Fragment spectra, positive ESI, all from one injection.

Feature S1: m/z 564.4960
55.0549 (4)
56.0501 (4)
57.0706 (24) [C4H9+]
59.0497 (8) [C3H7O+]
67.0548 (8) [C5H7+]
69.0705 (9) [C5H9+]
71.0862 (14) [C5H11+]
74.0970 (100) [C4H12N+]
79.0548 (4) [C6H7+]
81.0702 (10) [C6H9+]
82.0658 (4)
83.0860 (8) [C6H11+]
85.1015 (6) [C6H13+]
90.9771 (80)
93.0703 (6) [C7H9+]
95.0861 (11) [C7H11+]
97.1012 (5) [C7H13+]
107.0858 (5) [C8H11+]
109.1015 (6) [C8H13+]
121.1012 (5)
123.1168 (4)
126.0912 (5) [C7H12NO+]
135.1169 (4)
158.9641 (56)
226.9514 (61)
252.2687 (8) [C17H34N+]
264.2683 (55) [C18H34N+]
265.2724 (5)
266.2491 (4)
282.2781 (10)
303.3411 (4)
429.3302 (9)
484.4883 (6)
512.4816 (4)
530.4929 (4)
564.4955 (86) [C33H67NNaO4+ precursor]
Result: [M+Na]+ of Cer 33:0;O3, C33H67NO4. Another ion of the same compound would help confirm this. Confidence 0.91. Elutes at 12.3 min.

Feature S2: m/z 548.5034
55.0549 (12) [C4H7+]
56.0501 (20) [C3H6N+]
57.0705 (19) [C4H9+]
60.0451 (18) [C2H6NO+]
67.0549 (13) [C5H7+]
69.0704 (32) [C5H9+]
71.0861 (9) [C5H11+]
74.0971 (5) [C4H12N+]
79.0548 (20) [C6H7+]
81.0704 (19) [C6H9+]
82.0656 (6) [C5H8N+]
83.0860 (19) [C6H11+]
86.0605 (6) [C4H8NO+]
91.0546 (8) [C7H7+]
93.0703 (13) [C7H9+]
94.0656 (9) [C6H8N+]
95.0859 (18) [C7H11+]
96.0812 (23) [C6H10N+]
97.1015 (15) [C7H13+]
105.0701 (12) [C8H9+]
107.0859 (10) [C8H11+]
108.0811 (16) [C7H10N+]
109.1014 (8) [C8H13+]
111.1169 (7) [C8H15+]
119.0857 (9) [C9H11+]
121.1013 (9)
133.1012 (12)
135.1168 (7)
147.1167 (10)
210.1271 (5)
259.2415 (12) [C19H31+]
264.2690 (10) [C18H34N+]
272.2585 (12) [C16H34NO2+]
276.2683 (100) [C19H34N+]
277.2723 (21)
294.2787 (9) [C19H36NO+]
Result: Composition C35H66NO3+; not identified further. Confidence 1.00. Elutes at 12.4 min.

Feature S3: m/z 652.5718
57.0706 (100) [C4H9+]
58.0739 (5)
59.0498 (38) [C3H7O+]
69.0705 (5) [C5H9+]
71.0861 (99) [C5H11+]
72.0894 (5)
74.0970 (11)
83.0861 (7) [C6H11+]
85.1017 (66) [C6H13+]
86.1050 (4)
89.0602 (14)
97.1016 (9) [C7H13+]
99.1172 (9) [C7H15+]
111.1171 (5) [C8H15+]
113.1327 (5) [C8H17+]
117.0912 (10) [C6H13O2+]
127.1483 (4)
133.0861 (6)
151.0964 (3)
Result: Ion C36H78NO8+, likely [M+NH4]+ of C36H74O8; structure open. Confidence 0.95. Elutes at 12.4 min.

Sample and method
Source given for the study: environmental samples
Mass spectrometer: Q Exactive HF
Preparation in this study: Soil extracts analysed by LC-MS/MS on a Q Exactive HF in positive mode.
Sample metadata: method: positive mode LC-MS/MS, Q Exactive HF; material: forest soil; setting: forest
Dataset: Tuebingen Forest Soil Meta-Metabolome
